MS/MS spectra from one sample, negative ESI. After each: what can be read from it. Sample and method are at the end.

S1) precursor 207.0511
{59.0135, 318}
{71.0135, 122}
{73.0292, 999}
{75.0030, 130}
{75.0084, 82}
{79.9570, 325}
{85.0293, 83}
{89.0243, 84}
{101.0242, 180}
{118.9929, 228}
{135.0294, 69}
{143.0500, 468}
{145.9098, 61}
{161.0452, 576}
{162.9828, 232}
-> Composition C7H11O7-; not identified further. Retention 12.0 min. Collision energy 35.
Peak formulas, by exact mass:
59.0135: C2H3O2-
71.0135: C3H3O2-
73.0292: C3H5O2-
75.0084: C2H3O3-
85.0293: C4H5O2-
89.0243: C3H5O3-
101.0242: C4H5O3-
135.0294: C4H7O5- (C3H4O2 lost)
161.0452: C6H9O5- (CH2O2 lost)

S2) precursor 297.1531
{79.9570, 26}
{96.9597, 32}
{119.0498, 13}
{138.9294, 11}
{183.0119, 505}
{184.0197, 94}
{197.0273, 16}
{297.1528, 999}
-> Likely formula C16H26O3S ([M-H]-, ion C16H25O3S-). Likely class: Benzene and substituted derivatives. Retention 12.0 min. Collision energy 35.
Ranked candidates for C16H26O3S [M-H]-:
4-decan-3-ylbenzenesulfonic acid, CCCCCCCC(CC)c1ccc(S(=O)(=O)O)cc1 0.18
4-decan-2-ylbenzenesulfonic acid, CCCCCCCCC(C)c1ccc(S(=O)(=O)O)cc1 0.07
4-decylbenzenesulfonic acid, CCCCCCCCCCc1ccc(S(=O)(=O)O)cc1 0.05
4-decan-5-ylbenzenesulfonic acid, CCCCCC(CCCC)c1ccc(S(=O)(=O)O)cc1 0.04
C10-LAS, CCCCCCC(CCC)c1ccc(S(=O)(=O)O)cc1 0.04
something else 0.62
Peak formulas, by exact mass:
183.0119: C8H7O3S-
184.0197: C8H8O3S-•
297.1528: C16H25O3S- precursor

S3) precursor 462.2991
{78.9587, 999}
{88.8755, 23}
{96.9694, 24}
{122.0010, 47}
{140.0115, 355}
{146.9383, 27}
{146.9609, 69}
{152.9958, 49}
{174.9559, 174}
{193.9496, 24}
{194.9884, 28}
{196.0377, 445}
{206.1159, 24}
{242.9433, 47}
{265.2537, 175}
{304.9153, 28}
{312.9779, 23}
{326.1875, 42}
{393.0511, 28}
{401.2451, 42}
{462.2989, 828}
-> Likely formula C23H46NO6P ([M-H]-, ion C23H45NO6P-). Likely class: Glycerophospholipids. Retention 12.0 min. Collision energy 35.
Peak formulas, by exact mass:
78.9587: O3P-
122.0010: C2H5NO3P-
140.0115: C2H7NO4P-
152.9958: C3H6O5P-
196.0377: C5H11NO5P-
265.2537: C18H33O-
401.2451: C21H38O5P- (C2H7NO lost)
462.2989: C23H45NO6P- precursor

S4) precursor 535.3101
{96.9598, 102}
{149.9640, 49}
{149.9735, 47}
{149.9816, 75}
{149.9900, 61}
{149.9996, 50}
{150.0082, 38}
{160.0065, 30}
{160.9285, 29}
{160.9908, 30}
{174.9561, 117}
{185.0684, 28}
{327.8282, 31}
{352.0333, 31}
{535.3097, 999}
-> Unassigned. Retention 12.0 min. Collision energy 35.

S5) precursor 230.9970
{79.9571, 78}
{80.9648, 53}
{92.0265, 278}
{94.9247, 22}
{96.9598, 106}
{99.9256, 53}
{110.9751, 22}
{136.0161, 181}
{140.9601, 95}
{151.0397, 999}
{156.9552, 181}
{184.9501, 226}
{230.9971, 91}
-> Likely formula C8H8O6S ([M-H]-, ion C8H7O6S-). Retention 12.1 min. Collision energy 35.
Ranked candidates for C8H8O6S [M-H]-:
methyl-4-hydroxybenzoate O-sulfate, COC(=O)c1ccc(OS(=O)(=O)O)cc1 0.27
Vanillin-4-sulfate, COc1cc(C=O)ccc1OS(=O)(=O)O 0.04
COC(=O)c1cccc(OS(=O)(=O)O)c1 (in silico) 0.04
something else 0.65
Peak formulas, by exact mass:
80.9648: HO3S-
92.0265: C6H4O-•
96.9598: HO4S-
136.0161: C7H4O3-•
151.0397: C8H7O3- (SO3 lost)
230.9971: C8H7O6S- precursor

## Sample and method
Source: Homo sapiens
Instrument: Thermo Fusion Tribrid Orbitrap
Sample metadata: material: colon biopsy; treatment: before FMT-AID; clinical group: ulcerative colitis; factor: Pre-FMT; sample source: Biopsy
Project: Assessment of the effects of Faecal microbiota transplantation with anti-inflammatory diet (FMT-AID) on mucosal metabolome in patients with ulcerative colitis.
